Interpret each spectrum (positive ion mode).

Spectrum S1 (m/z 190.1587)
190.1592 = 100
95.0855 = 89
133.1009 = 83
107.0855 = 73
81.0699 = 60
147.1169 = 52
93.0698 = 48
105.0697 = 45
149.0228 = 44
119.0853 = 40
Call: The ion is C13H20N+. (p = 0.93). Observed at 344 s.
Peak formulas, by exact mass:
81.0699 C6H9+
93.0698 C7H9+ loss of C6H11N
95.0855 C7H11+ loss of C6H9N
105.0697 C8H9+ loss of C5H11N
107.0855 C8H11+ loss of C5H9N
119.0853 C9H11+ loss of C4H9N
133.1009 C10H13+ loss of C3H7N
147.1169 C11H15+ loss of C2H5N
190.1592 precursor

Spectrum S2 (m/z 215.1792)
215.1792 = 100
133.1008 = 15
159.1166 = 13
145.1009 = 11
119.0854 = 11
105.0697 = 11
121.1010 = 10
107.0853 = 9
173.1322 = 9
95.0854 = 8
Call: The ion is C16H23+. (p = 1.00). Observed at 344 s.
Peak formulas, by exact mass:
95.0854 C7H11+
105.0697 C8H9+
107.0853 C8H11+
119.0854 C9H11+ loss of C7H12
121.1010 C9H13+ loss of C7H10
133.1008 C10H13+ loss of C6H10
145.1009 C11H13+ loss of C5H10
159.1166 C12H15+ loss of C4H8
173.1322 C13H17+ loss of C3H6
215.1792 precursor

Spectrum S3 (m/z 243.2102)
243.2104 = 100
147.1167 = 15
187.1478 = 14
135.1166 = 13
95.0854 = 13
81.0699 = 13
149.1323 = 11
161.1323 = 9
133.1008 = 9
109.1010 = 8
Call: The ion is C18H27+. (p = 1.00). Observed at 344 s.
Peak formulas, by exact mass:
81.0699 C6H9+
95.0854 C7H11+
109.1010 C8H13+
133.1008 C10H13+
135.1166 C10H15+
147.1167 C11H15+ loss of C7H12
149.1323 C11H17+ loss of C7H10
161.1323 C12H17+ loss of C6H10
187.1478 C14H19+ loss of C4H8
243.2104 precursor

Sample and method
Sample origin: Rattus
Mass spectrometer: Q Exactive
Preparation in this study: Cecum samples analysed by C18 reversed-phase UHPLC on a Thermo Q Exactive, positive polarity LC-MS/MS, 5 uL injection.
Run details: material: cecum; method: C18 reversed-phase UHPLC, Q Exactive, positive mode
Study: SEED - Rat Cecum
Tags: SEED, CMI, rat, cecum
